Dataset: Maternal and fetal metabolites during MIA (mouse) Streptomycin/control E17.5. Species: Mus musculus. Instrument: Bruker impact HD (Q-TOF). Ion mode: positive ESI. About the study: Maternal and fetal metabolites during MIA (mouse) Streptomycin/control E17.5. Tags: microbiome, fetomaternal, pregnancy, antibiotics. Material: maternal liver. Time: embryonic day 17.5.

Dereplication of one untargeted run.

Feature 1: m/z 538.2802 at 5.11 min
strong (>30%): 148.004 538.281 [C26H45NNaO7S+ precursor]
medium (5-30%): 126.022 [C2H8NO3S+] 337.255 355.258 462.269 480.279 484.252 499.257 499.749 500.218 502.261 508.260 508.762 518.226 520.267 521.259 [C26H42NaO7S+ (NH3 lost)] 536.234
weak (<5%): 133.103 159.116 177.130 395.255 396.257 413.270 414.262 463.274 464.267 481.281 482.250 482.279 483.275 498.297 503.261 517.262 518.148 524.252
Call: Ion C26H45NNaO7S+, likely [M+Na]+ of C26H45NO7S; structure open.
Ranked candidates for C26H45NO7S [M+Na]+: taurohyocholic acid, CC(CCC(=O)NCCS(=O)(=O)O)C1CCC2C3C(O)C(O)C4CC(O)CCC4(C)C3CCC12C (8%) | CC(CCC(=O)NCCS(=O)(=O)O)C1CCC2C3(O)CCC4CC(O)CCC4(C)C3CC(O)C12C (4%) | none of these (88%)

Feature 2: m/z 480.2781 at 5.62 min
strong (>30%): 337.255 462.269 [C26H40NO4S+ (H2O lost)] 480.282 [C26H42NO5S+ precursor]
medium (5-30%): 126.023 [C2H8NO3S+] 145.099 148.118 208.069 209.136 [C13H21S+] 211.148 [C16H19+] 213.161 217.159 [C15H21O+] 222.083 227.142 [C16H19O+] 227.178 229.161 [C13H25OS+] 243.177 263.178 295.240 319.246 [C21H35S+ (C5H7NO5 lost)] 337.206 [C16H33O5S+ (C10H9N lost)] 338.259 339.267 [C24H35O+ (C2H7NO4S lost)] 354.177 [C18H28NO4S+ (C8H14O lost)] 444.311 462.327 463.265 463.338 464.286 465.283
weak (<5%): 157.101 161.133 [C12H17+] 176.118 189.166 234.076 [C12H12NO4+] 354.275 355.272
Call: The ion is C26H42NO5S+. Possibly formed in the source.

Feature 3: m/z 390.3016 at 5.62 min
strong (>30%): 337.252 [C24H33O+ (2 H2O + NH3 lost)] 354.279 [C24H36NO+ (2 H2O lost)] 355.270 372.293 [C24H38NO2+ (H2O lost)] 373.295 390.301 [C24H40NO3+ precursor]
medium (5-30%): 95.084 111.106 119.086 [C9H11+] 133.104 147.118 [C11H15+] 149.095 [C10H13O+] 149.137 157.103 159.119 173.123 175.111 [C12H15O+] 180.810 183.124 185.130 191.138 197.137 199.149 [C15H19+ (C9H21NO3 lost)] 213.165 [C16H21+ (C8H19NO3 lost)] 225.165 227.162 252.197 [C15H26NO2+ (C9H14O lost)] 270.202 295.213 295.235 301.204 319.243 [C24H31+ (H9NO3 lost)] 320.260 [C20H34NO2+ (C4H6O lost)] 325.099 338.256 352.823
Call: The ion is C24H40NO3+.
Ranked candidates for C24H39NO3 [M+H]+: CC(CCC(N)=O)C1CCC2C3C(=O)CC4CC(O)CCC4(C)C3CCC12C (14%) | none of these (86%)

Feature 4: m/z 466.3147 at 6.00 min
strong (>30%): 412.284 [C26H38NO3+ (3 H2O lost)] 413.289 430.297 [C26H40NO4+ (2 H2O lost)] 448.307 [C26H42NO5+ (H2O lost)] 466.319 [C26H44NO6+ precursor]
medium (5-30%): 139.103 157.104 158.079 159.115 171.116 [C13H15+] 175.149 [C13H19+] 195.123 197.134 [C15H17+] 199.152 209.121 211.149 [C16H19+] 213.165 [C16H21+] 216.151 227.144 [C16H19O+] 227.180 [C17H23+] 228.148 238.168 241.189 243.183 249.165 279.208 293.228 319.242 [C24H31+ (C2H13NO6 lost)] 320.242 [C16H34NO5+ (C10H10O lost)] 337.255 [C24H33O+ (C2H11NO5 lost)] 338.261 405.021 414.293 416.778 431.301 449.312
Call: Level 3: C26H43NO6 | [M+H]+ | glycocholic acid or isomer | CC(CCC(=O)NCC(=O)O)C1CCC2C3C(O)CC4CC(O)CCC4(C)C3CC(O)C12C

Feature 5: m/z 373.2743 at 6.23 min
strong (>30%): 355.262 [C24H35O2+ (H2O lost)] 373.277 [C24H37O3+ precursor]
medium (5-30%): 109.100 [C8H13+] 119.084 133.105 135.120 143.083 145.098 147.118 [C11H15+] 149.013 149.131 157.099 159.118 [C12H15+] 160.124 173.134 [C13H17+] 175.147 [C13H19+ (C11H18O3 lost)] 181.123 [C11H17O2+ (C13H20O lost)] 193.133 195.144 213.165 [C16H21+ (C8H16O3 lost)] 221.159 233.150 319.242 [C24H31+ (3 H2O lost)] 337.256 343.266 [C23H35O2+ (CH2O lost)] 345.281 [C23H37O2+ (CO lost)] 356.269
weak (<5%): 101.060 [C5H9O2+] 147.063 159.097 161.127 171.117 [C13H15+] 241.192 245.149 316.041 355.016
Call: The ion is C24H37O3+.

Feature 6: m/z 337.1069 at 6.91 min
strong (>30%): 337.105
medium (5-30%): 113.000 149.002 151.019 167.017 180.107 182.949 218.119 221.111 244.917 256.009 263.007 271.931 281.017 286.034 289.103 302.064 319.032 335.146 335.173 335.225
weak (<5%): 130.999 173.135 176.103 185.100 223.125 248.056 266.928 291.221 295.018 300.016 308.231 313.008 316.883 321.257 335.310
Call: Unassigned.

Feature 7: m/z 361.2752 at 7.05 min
strong (>30%): 343.262 [C23H35O2+ (H2O lost)]
medium (5-30%): 107.086 [C8H11+] 109.101 [C8H13+] 135.116 [C10H15+] 149.134 [C11H17+] 161.090 161.135 162.123 163.073 163.149 [C12H19+ (C11H18O3 lost)] 171.098 175.119 177.160 181.122 [C11H17O2+ (C12H20O lost)] 189.166 201.150 [C11H21O3+ (C12H16 lost)] 207.136 221.158 233.157 241.199 247.172 249.189 257.192 [C18H25O+ (C5H12O2 lost)] 265.195 [C20H25+ (C3H12O3 lost)] 283.248 284.242 284.982 296.929 318.136 325.253 [C23H33O+ (2 H2O lost)] 327.277 343.221 344.272 359.217 361.278 [C23H37O3+ precursor]
weak (<5%): 307.244 [C23H31+ (3 H2O lost)]
Call: The ion is C23H37O3+.

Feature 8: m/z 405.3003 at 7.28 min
strong (>30%): 369.280 [C25H37O2+ (2 H2O lost)] 387.288 [C25H39O3+ (H2O lost)] 405.303 [C25H41O4+ precursor]
medium (5-30%): 99.089 119.087 133.099 135.118 [C10H15+] 145.103 146.101 147.114 149.136 151.112 [C10H15O+] 159.116 [C12H15+] 161.133 [C12H17+] 163.118 173.128 174.141 177.127 [C12H17O+] 187.149 [C14H19+] 191.144 [C13H19O+] 199.150 [C15H19+] 249.182 327.272 [C23H35O+ (C2H6O3 lost)] 337.258 355.259 370.278 385.319 388.291
weak (<5%): 160.116 177.898 184.120 195.141 254.204 319.233 321.998 403.114
Call: Ion C25H41O4+, likely [M+H]+ of C25H40O4; structure open. Class: Steroids and steroid derivatives.

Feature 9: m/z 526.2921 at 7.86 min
strong (>30%): 385.274 [C25H37O3+ (C2H8NO4P lost)]
medium (5-30%): 79.053 [C6H7+] 93.066 184.074 [C5H15NO4P+] 185.078 186.080 354.278 386.276 479.050 523.348 524.356 526.290 [C27H45NO7P+ precursor]
weak (<5%): 85.065 91.056 97.065 107.084 119.091 124.017 131.083 143.087 145.101 [C11H13+] 151.070 163.110 176.876 178.129 197.133 198.052 201.168 237.107 320.989 328.090 333.100 435.969 472.035 482.053 511.996
Call: The ion is C27H45NO7P+.

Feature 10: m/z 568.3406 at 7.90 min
strong (>30%): 184.074 [C5H15NO4P+] 568.341 [C30H51NO7P+ precursor]
medium (5-30%): 185.077
weak (<5%): 86.096 125.000 [C2H6O4P+] 550.331
Call: The ion is C30H51NO7P+.

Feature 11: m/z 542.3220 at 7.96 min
strong (>30%): 104.107 [C5H14NO+] 184.074 483.250 [C23H41NaO7P+ (C3H9N lost)] 542.323 [C26H50NNaO7P+ precursor]
medium (5-30%): 337.270 [C19H38NaO3+] 484.253 502.330 539.319 539.822
weak (<5%): 105.116 115.042 119.087 146.981 [C2H5NaO4P+] 180.960 184.023 185.075 219.904 224.110 225.089 240.100 337.211 338.271 361.276 [C23H37O3+ (C3H13NNaO4P lost)] 429.000 436.847 440.234 451.293 474.195 485.269 497.400 520.339 521.343 523.381 526.323 540.317 540.817
Call: The ion is C26H50NNaO7P+. Class: Glycerophospholipids.

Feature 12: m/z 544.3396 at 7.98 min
strong (>30%): 104.107 [C5H14NO+] 184.074 [C5H15NO4P+] 483.249 542.325 544.340 [C28H51NO7P+ precursor]
medium (5-30%): 125.000 [C2H6O4P+] 484.253 526.335 [C28H49NO6P+ (H2O lost)]
weak (<5%): 86.096 [C5H12N+] 87.101 105.109 146.981 166.062 185.077 186.079 199.038 203.184 258.112 337.274 338.281 360.259 485.253 520.344 527.339 542.224
Call: Lipid LPC 20:4 (C28H50NO7P, [M+H]+); chains and positions are not fixed.

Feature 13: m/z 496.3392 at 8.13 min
strong (>30%): 184.076 [C12H10NO+] 313.273 [C19H37O3+ (C5H14NO4P lost)] 496.344 [C24H51NO7P+ precursor]
medium (5-30%): 86.096 [C5H12N+] 125.002 184.050 185.072 186.080 226.004 249.013 260.057 266.002 274.987 276.000 310.888 337.258 356.012 396.844 400.485 404.885 412.193 430.163 450.534 493.110
weak (<5%): 104.105 119.046 288.295 298.048 316.989 328.139 396.135 400.915 405.143 449.059 478.913 480.289
Call: The ion is C24H51NO7P+.

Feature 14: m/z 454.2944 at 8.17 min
strong (>30%): 313.271 454.295 [C21H45NO7P+ precursor]
medium (5-30%): 97.065 [C6H9O+] 104.095 105.069 [C8H9+] 155.008 169.016 173.002 [C6H6O4P+] 180.971 209.030 214.005 224.977 230.965 233.008 239.237 [C16H31O+] 257.985 268.046 279.955 281.901 283.284 299.056 303.232 [C20H31O2+ (CH14NO5P lost)] 314.282 333.041 360.104 371.057 372.141 382.922 391.025 393.233 394.249 395.344 423.017 436.184 436.282 [C21H43NO6P+ (H2O lost)] 451.358
Call: lysophosphatidylethanolamine; LPE 16:0; C21H44NO7P; [M+H]+.

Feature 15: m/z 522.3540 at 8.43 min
strong (>30%): 184.073 [C5H15NO4P+] 522.357 [C26H53NO7P+ precursor]
medium (5-30%): 104.107 [C5H14NO+] 125.001 [C2H6O4P+] 504.349 [C26H51NO6P+ (H2O lost)]
weak (<5%): 123.052 168.981 177.982 185.077 186.073 209.942 230.981 234.948 243.288 252.958 258.112 268.035 275.093 296.980 339.237 339.285 343.922 372.936 382.938 383.752 405.120 409.993 446.277 453.150 462.993 474.015 475.038 478.364 504.255 515.768 520.339
Call: Lipid: LPC 18:1 (C26H52NO7P, [M+H]+). The chain is known only by its carbons and double bonds.

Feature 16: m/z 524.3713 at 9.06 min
strong (>30%): 184.074 [C5H15NO4P+] 524.371 [C26H55NO7P+ precursor]
medium (5-30%): 104.108 [C5H14NO+] 125.002 137.966 338.653 341.298 342.308 343.885 405.123 422.286 [C24H41NO3P+ (C2H14O4 lost)] 429.502 431.471 459.658 467.927 487.934 506.363 [C26H53NO6P+ (H2O lost)] 518.997
weak (<5%): 105.109 185.078 196.037 [C5H11NO5P+] 203.000 206.064 249.887 252.121 286.953 340.142 354.894 397.050 399.167 434.926 448.157 471.944 479.022 503.599 509.305
Call: LPC 18:0, C26H54NO7P, [M+H]+; lysophosphatidylcholine by its class-specific fragments.
